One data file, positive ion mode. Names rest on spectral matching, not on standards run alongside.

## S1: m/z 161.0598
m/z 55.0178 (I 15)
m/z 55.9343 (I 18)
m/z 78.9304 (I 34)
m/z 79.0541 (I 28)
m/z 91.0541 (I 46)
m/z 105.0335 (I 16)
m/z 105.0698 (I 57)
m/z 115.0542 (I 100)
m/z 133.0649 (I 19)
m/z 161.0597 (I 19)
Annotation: The ion is C10H9O2+. Retention time: 5.8 min.
Peak assignments: 161.0597 C10H9O2+ precursor | 133.0649 C9H9O+ loss of CO | 115.0542 C9H7+ loss of CH2O2 | 105.0698 C8H9+ loss of C2O2 | 105.0335 C7H5O+ loss of C3H4O | 91.0541 C7H7+ loss of C3H2O2 | 79.0541 C6H7+ loss of C4H2O2 | 55.0178 C3H3O+

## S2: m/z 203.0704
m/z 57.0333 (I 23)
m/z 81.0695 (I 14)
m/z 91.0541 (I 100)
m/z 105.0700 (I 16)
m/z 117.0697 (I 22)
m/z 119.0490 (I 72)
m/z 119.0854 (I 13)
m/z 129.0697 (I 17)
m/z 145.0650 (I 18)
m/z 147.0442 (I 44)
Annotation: The ion is C12H11O3+. Retention time: 5.9 min.
Peak assignments: 147.0442 C9H7O2+ loss of C3H4O | 145.0650 C10H9O+ loss of C2H2O2 | 129.0697 C10H9+ loss of C2H2O3 | 119.0854 C9H11+ loss of C3O3 | 119.0490 C8H7O+ loss of C4H4O2 | 117.0697 C9H9+ loss of C3H2O3 | 105.0700 C8H9+ loss of C4H2O3 | 91.0541 C7H7+ | 57.0333 C3H5O+

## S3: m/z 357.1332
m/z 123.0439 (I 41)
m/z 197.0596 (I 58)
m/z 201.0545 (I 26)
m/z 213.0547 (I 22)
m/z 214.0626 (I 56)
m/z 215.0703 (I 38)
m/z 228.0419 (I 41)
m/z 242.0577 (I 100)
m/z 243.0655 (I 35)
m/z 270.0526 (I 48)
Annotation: C20H21O6+; most likely C20H20O6 as [M+H]+. No structure assigned. Retention time: 6.0 min.
Peak assignments: 270.0526 C15H10O5+• | 243.0655 C14H11O4+ | 242.0577 C14H10O4+• | 228.0419 C13H8O4+• | 215.0703 C13H11O3+ | 214.0626 C13H10O3+• | 213.0547 C13H9O3+ | 201.0545 C12H9O3+ | 197.0596 C13H9O2+ | 123.0439 C7H7O2+

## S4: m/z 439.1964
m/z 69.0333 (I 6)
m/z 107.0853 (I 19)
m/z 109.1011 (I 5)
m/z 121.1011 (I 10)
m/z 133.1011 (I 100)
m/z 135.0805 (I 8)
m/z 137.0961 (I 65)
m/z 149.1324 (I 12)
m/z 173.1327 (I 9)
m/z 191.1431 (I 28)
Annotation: The ion is C22H31O9+. Retention time: 6.0 min.
Peak assignments: 191.1431 C13H19O+ | 173.1327 C13H17+ | 149.1324 C11H17+ | 137.0961 C9H13O+ | 135.0805 C9H11O+ | 133.1011 C10H13+ | 121.1011 C9H13+ | 109.1011 C8H13+ | 107.0853 C8H11+ | 69.0333 C4H5O+

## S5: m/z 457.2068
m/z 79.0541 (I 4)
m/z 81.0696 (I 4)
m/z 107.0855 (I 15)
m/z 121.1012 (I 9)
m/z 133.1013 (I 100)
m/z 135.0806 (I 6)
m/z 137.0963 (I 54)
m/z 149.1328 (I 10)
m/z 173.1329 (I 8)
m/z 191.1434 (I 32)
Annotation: The ion is C22H33O10+. Retention time: 6.0 min.
Peak assignments: 191.1434 C13H19O+ | 173.1329 C13H17+ | 149.1328 C11H17+ | 137.0963 C9H13O+ | 135.0806 C9H11O+ | 133.1013 C10H13+ | 121.1012 C9H13+ | 107.0855 C8H11+ | 81.0696 C6H9+ | 79.0541 C6H7+

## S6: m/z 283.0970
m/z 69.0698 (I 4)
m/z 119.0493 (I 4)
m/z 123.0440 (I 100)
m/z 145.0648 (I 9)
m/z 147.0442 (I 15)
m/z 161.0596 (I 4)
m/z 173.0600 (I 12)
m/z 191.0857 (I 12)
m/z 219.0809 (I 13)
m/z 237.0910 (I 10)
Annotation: The ion is C17H15O4+. Retention time: 6.1 min.
Peak assignments: 237.0910 C16H13O2+ loss of CH2O2 | 219.0809 C16H11O+ loss of CH2O2 + H2O | 191.0857 C15H11+ loss of C2H4O4 | 173.0600 C11H9O2+ | 161.0596 C10H9O2+ | 147.0442 C9H7O2+ | 145.0648 C10H9O+ | 123.0440 C7H7O2+ | 119.0493 C8H7O+ | 69.0698 C5H9+

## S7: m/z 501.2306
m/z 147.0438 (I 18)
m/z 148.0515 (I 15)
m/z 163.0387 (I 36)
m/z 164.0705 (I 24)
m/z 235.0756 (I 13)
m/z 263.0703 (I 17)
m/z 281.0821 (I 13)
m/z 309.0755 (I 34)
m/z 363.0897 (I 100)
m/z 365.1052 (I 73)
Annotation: C22H38NaO11+; most likely C22H38O11 as [M+Na]+. No structure assigned. Another ion of the same compound would help confirm this. Retention time: 6.1 min.
Peak assignments: 365.1052 C12H22NaO11+ | 363.0897 C12H20NaO11+ | 263.0703 C17H11O3+ | 235.0756 C16H11O2+ | 163.0387 C9H7O3+ | 148.0515 C9H8O2+• | 147.0438 C9H7O2+

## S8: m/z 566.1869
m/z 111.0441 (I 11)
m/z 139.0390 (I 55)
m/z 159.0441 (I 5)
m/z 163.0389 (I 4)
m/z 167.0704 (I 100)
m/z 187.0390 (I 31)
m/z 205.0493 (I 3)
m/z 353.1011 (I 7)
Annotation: C26H32NO13+; most likely C26H28O13 as [M+NH4]+. No structure assigned. Retention time: 6.1 min.
Peak assignments: 353.1011 C20H17O6+ | 187.0390 C11H7O3+ | 167.0704 C9H11O3+ | 163.0389 C9H7O3+ | 159.0441 C10H7O2+ | 139.0390 C7H7O3+ | 111.0441 C6H7O2+

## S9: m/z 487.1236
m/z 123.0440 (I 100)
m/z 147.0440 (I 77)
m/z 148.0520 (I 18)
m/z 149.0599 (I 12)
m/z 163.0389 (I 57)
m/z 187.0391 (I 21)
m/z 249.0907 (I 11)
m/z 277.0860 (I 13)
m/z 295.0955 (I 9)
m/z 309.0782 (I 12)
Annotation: The ion is C24H23O11+. Retention time: 6.1 min.
Peak assignments: 295.0955 C18H15O4+ | 277.0860 C18H13O3+ | 249.0907 C17H13O2+ | 187.0391 C11H7O3+ | 163.0389 C9H7O3+ | 149.0599 C9H9O2+ | 148.0520 C9H8O2+• | 147.0440 C9H7O2+ | 123.0440 C7H7O2+

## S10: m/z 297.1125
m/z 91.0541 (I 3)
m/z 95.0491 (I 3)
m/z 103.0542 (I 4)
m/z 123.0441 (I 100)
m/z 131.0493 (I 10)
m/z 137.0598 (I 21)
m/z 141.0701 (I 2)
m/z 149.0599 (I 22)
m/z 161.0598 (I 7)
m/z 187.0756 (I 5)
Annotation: The ion is C18H17O4+. Retention time: 6.1 min.
Peak assignments: 187.0756 C12H11O2+ | 161.0598 C10H9O2+ | 149.0599 C9H9O2+ | 137.0598 C8H9O2+ | 131.0493 C9H7O+ | 123.0441 C7H7O2+

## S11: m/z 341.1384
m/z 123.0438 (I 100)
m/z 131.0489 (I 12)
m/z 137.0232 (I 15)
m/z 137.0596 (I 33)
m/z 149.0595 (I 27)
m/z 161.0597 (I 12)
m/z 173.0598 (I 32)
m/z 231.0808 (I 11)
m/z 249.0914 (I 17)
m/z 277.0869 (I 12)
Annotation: The ion is C20H21O5+. Retention time: 6.1 min.
Peak assignments: 249.0914 C17H13O2+ loss of C3H8O3 | 231.0808 C17H11O+ | 173.0598 C11H9O2+ | 161.0597 C10H9O2+ | 149.0595 C9H9O2+ | 137.0596 C8H9O2+ | 137.0232 C7H5O3+ | 131.0489 C9H7O+ | 123.0438 C7H7O2+

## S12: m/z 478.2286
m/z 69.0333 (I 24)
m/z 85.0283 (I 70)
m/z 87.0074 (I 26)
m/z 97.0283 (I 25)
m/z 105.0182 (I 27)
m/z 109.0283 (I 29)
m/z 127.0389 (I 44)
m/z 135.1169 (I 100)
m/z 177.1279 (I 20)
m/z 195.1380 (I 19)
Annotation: C21H36NO11+; most likely C21H32O11 as [M+NH4]+. No structure assigned. Retention time: 6.2 min.
Structure candidates for C21H32O11 [M+NH4]+, most likely first: CCC=CCC1C(CC(=O)O)CCC1OC1OC(COC(=O)CC(=O)O)C(O)C(O)C1O (in silico) 0.12 | something else 0.88
Peak assignments: 195.1380 C12H19O2+ | 177.1279 C12H17O+ | 135.1169 C10H15+ | 127.0389 C6H7O3+ | 109.0283 C6H5O2+ | 105.0182 C3H5O4+ | 97.0283 C5H5O2+ | 87.0074 C3H3O3+ | 85.0283 C4H5O2+ | 69.0333 C4H5O+

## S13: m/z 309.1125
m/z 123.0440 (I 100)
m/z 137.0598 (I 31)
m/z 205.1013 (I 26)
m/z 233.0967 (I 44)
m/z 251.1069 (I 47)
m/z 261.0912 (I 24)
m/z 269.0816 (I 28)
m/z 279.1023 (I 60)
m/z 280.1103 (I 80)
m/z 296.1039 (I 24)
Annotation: The ion is C19H17O4+. Retention time: 6.3 min.
Peak assignments: 296.1039 C18H16O4+• | 261.0912 C18H13O2+ loss of CH4O2 | 251.1069 C17H15O2+ loss of C2H2O2 | 233.0967 C17H13O+ loss of C2H4O3 | 205.1013 C16H13+ | 137.0598 C8H9O2+ | 123.0440 C7H7O2+

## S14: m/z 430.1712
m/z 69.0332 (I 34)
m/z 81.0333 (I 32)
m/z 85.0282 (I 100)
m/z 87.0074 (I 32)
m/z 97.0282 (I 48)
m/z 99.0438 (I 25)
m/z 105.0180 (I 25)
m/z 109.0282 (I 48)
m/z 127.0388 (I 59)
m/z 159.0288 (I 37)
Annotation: C19H28NO10+; most likely C19H24O10 as [M+NH4]+. No structure assigned. Retention time: 6.3 min.
Structure candidates for C19H24O10 [M+NH4]+, most likely first: C=CCc1ccc(OC2OC(COC(=O)CC(=O)O)C(O)C(O)C2O)c(OC)c1 0.26 | something else 0.74
Peak assignments: 159.0288 C6H7O5+ | 127.0388 C6H7O3+ | 109.0282 C6H5O2+ | 105.0180 C3H5O4+ | 99.0438 C5H7O2+ | 97.0282 C5H5O2+ | 87.0074 C3H3O3+ | 85.0282 C4H5O2+ | 81.0333 C5H5O+ | 69.0332 C4H5O+

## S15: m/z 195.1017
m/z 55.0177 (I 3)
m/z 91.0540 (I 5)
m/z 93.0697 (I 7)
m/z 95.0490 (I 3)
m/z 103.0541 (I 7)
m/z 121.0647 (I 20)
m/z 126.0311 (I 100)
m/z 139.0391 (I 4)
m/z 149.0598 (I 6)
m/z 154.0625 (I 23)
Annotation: The ion is C11H15O3+. Retention time: 6.3 min.
Peak assignments: 154.0625 C8H10O3+• | 149.0598 C9H9O2+ loss of C2H6O | 139.0391 C7H7O3+ loss of C4H8 | 126.0311 C6H6O3+• | 121.0647 C8H9O+ loss of C3H6O2 | 103.0541 C8H7+ loss of C3H8O3 | 93.0697 C7H9+ | 91.0540 C7H7+

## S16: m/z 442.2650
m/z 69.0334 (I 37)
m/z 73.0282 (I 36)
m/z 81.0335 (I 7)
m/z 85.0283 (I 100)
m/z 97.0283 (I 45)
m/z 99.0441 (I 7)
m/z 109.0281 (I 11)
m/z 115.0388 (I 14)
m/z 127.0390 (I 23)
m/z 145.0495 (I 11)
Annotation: Tentative: 2-octoxy-6-[[(2S,3R,4S,5R)-3,4,5-trihydroxyoxan-2-yl]oxymethyl]oxane-3,4,5-triol (C19H36O10, [M+NH4]+), O(CCCCCCCC)C1OC(COC2OCC(O)C(O)C2O)C(O)C(O)C1O, or a close isomer. Retention time: 6.4 min.
Peak assignments: 145.0495 C6H9O4+ | 127.0390 C6H7O3+ | 115.0388 C5H7O3+ | 109.0281 C6H5O2+ | 99.0441 C5H7O2+ | 97.0283 C5H5O2+ | 85.0283 C4H5O2+ | 81.0335 C5H5O+ | 73.0282 C3H5O2+ | 69.0334 C4H5O+

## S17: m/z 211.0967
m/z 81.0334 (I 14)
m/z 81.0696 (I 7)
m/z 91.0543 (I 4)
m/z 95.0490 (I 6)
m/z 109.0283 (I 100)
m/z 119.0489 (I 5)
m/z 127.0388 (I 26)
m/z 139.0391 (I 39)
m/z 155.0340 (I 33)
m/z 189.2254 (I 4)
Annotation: C11H15O4+; most likely C11H14O4 as [M+H]+. No structure assigned. Retention time: 6.4 min.
Peak assignments: 155.0340 C7H7O4+ loss of C4H8 | 139.0391 C7H7O3+ loss of C4H8O | 127.0388 C6H7O3+ loss of C5H8O | 119.0489 C8H7O+ loss of C3H8O3 | 109.0283 C6H5O2+ | 95.0490 C6H7O+ | 91.0543 C7H7+ | 81.0696 C6H9+ | 81.0334 C5H5O+

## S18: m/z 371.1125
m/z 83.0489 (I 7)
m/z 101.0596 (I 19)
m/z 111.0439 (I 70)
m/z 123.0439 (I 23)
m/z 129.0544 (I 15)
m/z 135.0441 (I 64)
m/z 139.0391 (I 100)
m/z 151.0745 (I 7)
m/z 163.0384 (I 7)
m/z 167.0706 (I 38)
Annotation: Tentative composition C20H19O7+. Retention time: 6.5 min.
Peak assignments: 167.0706 C9H11O3+ | 163.0384 C9H7O3+ | 151.0745 C9H11O2+ | 139.0391 C7H7O3+ | 135.0441 C8H7O2+ | 129.0544 C6H9O3+ | 123.0439 C7H7O2+ | 111.0439 C6H7O2+ | 101.0596 C5H9O2+ | 83.0489 C5H7O+

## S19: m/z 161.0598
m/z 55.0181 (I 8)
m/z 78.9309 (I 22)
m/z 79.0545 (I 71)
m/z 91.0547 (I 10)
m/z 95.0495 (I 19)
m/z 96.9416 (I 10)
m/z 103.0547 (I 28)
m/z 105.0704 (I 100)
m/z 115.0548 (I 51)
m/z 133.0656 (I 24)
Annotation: The ion is C10H9O2+. Retention time: 6.5 min.
Peak assignments: 133.0656 C9H9O+ loss of CO | 115.0548 C9H7+ loss of CH2O2 | 105.0704 C8H9+ loss of C2O2 | 103.0547 C8H7+ loss of C2H2O2 | 95.0495 C6H7O+ loss of C4H2O | 91.0547 C7H7+ loss of C3H2O2 | 79.0545 C6H7+ loss of C4H2O2 | 55.0181 C3H3O+

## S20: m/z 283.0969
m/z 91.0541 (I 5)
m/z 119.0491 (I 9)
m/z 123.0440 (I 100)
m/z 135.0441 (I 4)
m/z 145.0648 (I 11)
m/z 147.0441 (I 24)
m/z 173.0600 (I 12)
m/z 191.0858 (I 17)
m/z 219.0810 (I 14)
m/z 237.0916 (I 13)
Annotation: The ion is C17H15O4+. Retention time: 6.5 min.
Peak assignments: 237.0916 C16H13O2+ loss of CH2O2 | 219.0810 C16H11O+ loss of CH2O2 + H2O | 191.0858 C15H11+ loss of C2H4O4 | 173.0600 C11H9O2+ | 147.0441 C9H7O2+ | 145.0648 C10H9O+ | 123.0440 C7H7O2+ | 119.0491 C8H7O+ | 91.0541 C7H7+

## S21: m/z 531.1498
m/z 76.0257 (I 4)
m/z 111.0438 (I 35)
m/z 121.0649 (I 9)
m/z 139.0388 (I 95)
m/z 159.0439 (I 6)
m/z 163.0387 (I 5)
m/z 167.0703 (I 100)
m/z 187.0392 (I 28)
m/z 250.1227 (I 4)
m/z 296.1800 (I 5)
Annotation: Tentative composition C26H27O12+. Retention time: 6.5 min.
Peak assignments: 187.0392 C11H7O3+ | 167.0703 C9H11O3+ | 163.0387 C9H7O3+ | 159.0439 C10H7O2+ | 139.0388 C7H7O3+ | 121.0649 C8H9O+ | 111.0438 C6H7O2+

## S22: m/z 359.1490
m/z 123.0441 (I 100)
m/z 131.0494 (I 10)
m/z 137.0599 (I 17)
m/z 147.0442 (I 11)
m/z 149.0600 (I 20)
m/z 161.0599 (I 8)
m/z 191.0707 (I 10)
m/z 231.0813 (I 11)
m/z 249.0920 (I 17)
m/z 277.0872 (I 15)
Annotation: The ion is C20H23O6+. Retention time: 6.5 min.
Peak assignments: 191.0707 C11H11O3+ | 161.0599 C10H9O2+ | 149.0600 C9H9O2+ | 147.0442 C9H7O2+ | 137.0599 C8H9O2+ | 131.0494 C9H7O+ | 123.0441 C7H7O2+

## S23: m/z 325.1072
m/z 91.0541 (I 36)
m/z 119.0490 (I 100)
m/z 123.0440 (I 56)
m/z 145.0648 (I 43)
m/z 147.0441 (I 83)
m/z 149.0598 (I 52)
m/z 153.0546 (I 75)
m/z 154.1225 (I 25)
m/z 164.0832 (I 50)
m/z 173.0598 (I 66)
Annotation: The ion is C19H17O5+. Retention time: 6.6 min.
Peak assignments: 173.0598 C11H9O2+ | 164.0832 C10H12O2+• | 153.0546 C8H9O3+ | 149.0598 C9H9O2+ | 147.0441 C9H7O2+ | 145.0648 C10H9O+ | 123.0440 C7H7O2+ | 119.0490 C8H7O+ | 91.0541 C7H7+

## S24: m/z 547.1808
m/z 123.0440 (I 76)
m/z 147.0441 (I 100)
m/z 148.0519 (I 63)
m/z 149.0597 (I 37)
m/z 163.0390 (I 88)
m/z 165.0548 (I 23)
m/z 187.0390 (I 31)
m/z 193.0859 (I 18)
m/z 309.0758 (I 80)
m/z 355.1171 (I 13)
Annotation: The ion is C27H31O12+. Retention time: 6.6 min.
Peak assignments: 355.1171 C20H19O6+ | 309.0758 C18H13O5+ | 193.0859 C11H13O3+ | 187.0390 C11H7O3+ | 165.0548 C9H9O3+ | 163.0390 C9H7O3+ | 149.0597 C9H9O2+ | 148.0519 C9H8O2+• | 147.0441 C9H7O2+ | 123.0440 C7H7O2+

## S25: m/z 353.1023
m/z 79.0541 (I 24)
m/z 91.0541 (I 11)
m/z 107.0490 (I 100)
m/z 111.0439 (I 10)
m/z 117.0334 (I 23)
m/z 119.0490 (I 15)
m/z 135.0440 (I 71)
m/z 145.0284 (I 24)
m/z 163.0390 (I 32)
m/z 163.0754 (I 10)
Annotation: The ion is C20H17O6+. Retention time: 6.7 min.
Peak assignments: 163.0754 C10H11O2+ | 163.0390 C9H7O3+ | 145.0284 C9H5O2+ | 135.0440 C8H7O2+ | 119.0490 C8H7O+ | 117.0334 C8H5O+ | 111.0439 C6H7O2+ | 107.0490 C7H7O+ | 91.0541 C7H7+ | 79.0541 C6H7+

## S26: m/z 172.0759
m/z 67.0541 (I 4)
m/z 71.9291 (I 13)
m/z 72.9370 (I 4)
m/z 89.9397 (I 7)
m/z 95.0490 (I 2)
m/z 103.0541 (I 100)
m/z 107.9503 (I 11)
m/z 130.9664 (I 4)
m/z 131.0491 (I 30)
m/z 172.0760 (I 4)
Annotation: The ion is C11H10NO+. Retention time: 6.7 min.
Peak assignments: 172.0760 C11H10NO+ precursor | 131.0491 C9H7O+ loss of C2H3N | 103.0541 C8H7+ loss of C3H3NO

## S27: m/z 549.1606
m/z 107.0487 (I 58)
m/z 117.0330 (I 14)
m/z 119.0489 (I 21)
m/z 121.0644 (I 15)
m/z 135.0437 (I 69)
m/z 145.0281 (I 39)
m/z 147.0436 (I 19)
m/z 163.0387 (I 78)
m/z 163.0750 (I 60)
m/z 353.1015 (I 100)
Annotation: C26H29O13+; most likely C26H28O13 as [M+H]+. No structure assigned. Retention time: 6.7 min.
Structure candidates for C26H28O13 [M+H]+, most likely first: COC(CC(=O)OC1CC(OC(=O)C=Cc2ccc(O)c(O)c2)(C(=O)O)CC(O)C1O)c1ccc(O)c(O)c1 0.06 | COC(CC(=O)OC1(C(=O)O)CC(O)C(O)C(OC(=O)C=Cc2ccc(O)c(O)c2)C1)c1ccc(O)c(O)c1 0.04 | something else 0.90
Peak assignments: 353.1015 C20H17O6+ | 163.0750 C10H11O2+ | 163.0387 C9H7O3+ | 147.0436 C9H7O2+ | 145.0281 C9H5O2+ | 135.0437 C8H7O2+ | 121.0644 C8H9O+ | 119.0489 C8H7O+ | 117.0330 C8H5O+ | 107.0487 C7H7O+

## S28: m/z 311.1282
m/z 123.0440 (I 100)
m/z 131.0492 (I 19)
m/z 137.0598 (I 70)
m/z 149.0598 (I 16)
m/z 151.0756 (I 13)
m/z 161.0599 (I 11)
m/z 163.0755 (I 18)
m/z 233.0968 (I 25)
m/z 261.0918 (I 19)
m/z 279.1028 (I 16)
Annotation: The ion is C19H19O4+. Retention time: 6.7 min.
Peak assignments: 163.0755 C10H11O2+ | 161.0599 C10H9O2+ | 151.0756 C9H11O2+ | 149.0598 C9H9O2+ | 137.0598 C8H9O2+ | 131.0492 C9H7O+ | 123.0440 C7H7O2+

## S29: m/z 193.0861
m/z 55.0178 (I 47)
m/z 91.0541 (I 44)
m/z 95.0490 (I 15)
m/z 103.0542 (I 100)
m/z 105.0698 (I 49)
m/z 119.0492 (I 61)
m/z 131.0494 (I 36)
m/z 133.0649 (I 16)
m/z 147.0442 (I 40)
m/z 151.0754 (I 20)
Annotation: The ion is C11H13O3+. Retention time: 6.7 min.
Peak assignments: 151.0754 C9H11O2+ loss of C2H2O | 147.0442 C9H7O2+ loss of C2H6O | 133.0649 C9H9O+ loss of C2H4O2 | 131.0494 C9H7O+ loss of C2H6O2 | 119.0492 C8H7O+ loss of C3H6O2 | 105.0698 C8H9+ loss of C3H4O3 | 103.0542 C8H7+ loss of C3H6O3 | 95.0490 C6H7O+ loss of C5H6O2 | 91.0541 C7H7+ | 55.0178 C3H3O+

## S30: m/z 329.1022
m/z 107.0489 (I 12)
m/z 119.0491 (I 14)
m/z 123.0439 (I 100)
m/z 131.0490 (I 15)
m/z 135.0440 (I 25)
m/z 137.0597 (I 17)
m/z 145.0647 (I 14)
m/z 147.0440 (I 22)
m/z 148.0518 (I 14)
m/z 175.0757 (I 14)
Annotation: C18H17O6+; most likely C18H16O6 as [M+H]+. No structure assigned. Retention time: 6.7 min.
Structure candidates for C18H16O6 [M+H]+, most likely first: Isoamericanin A, O=CC=Cc1ccc2c(c1)OC(c1ccc(O)c(O)c1)C(CO)O2 0.07 | Americanin a, O=CC=Cc1ccc2c(c1)OC(CO)C(c1ccc(O)c(O)c1)O2 0.06 | Americanin D, O=CC=Cc1cc(O)c2c(c1)C(CO)C(c1ccc(O)c(O)c1)O2 0.05 | something else 0.82
Peak assignments: 175.0757 C11H11O2+ | 148.0518 C9H8O2+• | 147.0440 C9H7O2+ | 145.0647 C10H9O+ | 137.0597 C8H9O2+ | 135.0440 C8H7O2+ | 131.0490 C9H7O+ | 123.0439 C7H7O2+ | 119.0491 C8H7O+ | 107.0489 C7H7O+

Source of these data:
Organism: Piper
MS platform: Orbitrap ID-X
Preparation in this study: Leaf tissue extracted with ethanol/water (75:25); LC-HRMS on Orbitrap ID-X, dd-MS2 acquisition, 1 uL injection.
Extract: ethanol/water 75:25
Material: leaf
Method: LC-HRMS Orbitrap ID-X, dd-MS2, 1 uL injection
Project: Piper Plants LC-HRMS Screening
